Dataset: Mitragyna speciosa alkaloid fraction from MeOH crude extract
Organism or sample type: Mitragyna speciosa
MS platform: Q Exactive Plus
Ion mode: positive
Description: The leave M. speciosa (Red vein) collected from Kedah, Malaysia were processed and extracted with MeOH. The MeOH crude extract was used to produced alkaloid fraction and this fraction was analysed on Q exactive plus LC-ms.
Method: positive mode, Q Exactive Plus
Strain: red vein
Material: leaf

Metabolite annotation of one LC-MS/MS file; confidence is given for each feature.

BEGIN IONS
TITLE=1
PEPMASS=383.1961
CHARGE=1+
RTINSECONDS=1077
160.076 166 C10H10NO+
174.091 397 C11H12NO+
319.143 314 C20H19N2O2+ (loss of C2H8O2)
335.176 314 C21H23N2O2+ (loss of CH4O2)
337.155 322 C20H21N2O3+ (loss of C2H6O)
351.170 516 C21H23N2O3+ (loss of CH4O)
366.194 708 C22H26N2O3+•
367.203 190
381.183 240
383.197 999 precursor
END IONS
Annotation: Ion formula C22H27N2O4+; adduct and structure open. May be an in-source fragment. Estimated probability 0.97.

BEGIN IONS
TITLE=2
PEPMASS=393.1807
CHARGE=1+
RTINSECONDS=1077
75.044 50 C3H7O2+
212.094 47 C13H12N2O+•
237.101 60 C15H13N2O+ (loss of C8H12O3)
279.149 229 C18H19N2O+ (loss of C5H6O3)
319.144 47 C20H19N2O2+ (loss of C3H6O2)
377.149 176 C22H21N2O4+ (loss of CH4)
378.156 102 C22H22N2O4+•
380.173 176 C22H24N2O4+•
391.165 65
393.181 999 precursor
END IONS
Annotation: Ion formula C23H25N2O4+; adduct and structure open. Estimated probability 0.91.

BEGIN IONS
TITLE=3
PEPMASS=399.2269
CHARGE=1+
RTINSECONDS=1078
110.097 82 C7H12N+
129.055 36 C6H9O3+
159.068 37
174.091 501 C11H12NO+
175.095 65
200.107 43 C13H14NO+ (loss of C10H17NO3)
226.144 174 C12H20NO3+ (loss of C11H11NO)
238.144 166 C13H20NO3+ (loss of C10H11NO)
367.202 64 C22H27N2O3+ (loss of CH4O)
399.228 999 precursor
END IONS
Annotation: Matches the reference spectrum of Mitragynine. Formula C23H30N2O4, ion [M+H]+, structure COC=C(C(=O)OC)C1CC2c3[nH]c4cccc(OC)c4c3CCN2CC1CC.

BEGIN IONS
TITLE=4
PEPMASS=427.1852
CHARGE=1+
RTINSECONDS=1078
190.086 74 C11H12NO2+
236.128 77 C13H18NO3+ (loss of C10H9NO3)
279.149 81 C18H19N2O+ (loss of C5H8O5)
297.123 186 C17H17N2O3+ (loss of C6H10O3)
307.144 64 C19H19N2O2+ (loss of C4H8O4)
395.160 213 C22H23N2O5+ (loss of CH4O)
396.162 56
399.191 143 C22H27N2O5+ (loss of CO)
401.207 59
427.186 999 precursor
END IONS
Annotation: Ion C23H27N2O6+, likely [M+H]+ of C23H26N2O6; structure open. Estimated probability 0.92.

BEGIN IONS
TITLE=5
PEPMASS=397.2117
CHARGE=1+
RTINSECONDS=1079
110.097 145 C7H12N+
129.055 72 C6H9O3+
159.068 64
174.091 999 C11H12NO+
200.107 105 C13H14NO+ (loss of C10H15NO3)
224.128 71 C12H18NO3+ (loss of C11H11NO)
226.144 337 C12H20NO3+ (loss of C11H9NO)
238.144 298 C13H20NO3+ (loss of C10H9NO)
367.201 147 C22H27N2O3+ (loss of CH2O)
397.212 368 precursor
END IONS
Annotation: Ion formula C23H29N2O4+; adduct and structure open. May be an in-source fragment. Estimated probability 0.99.
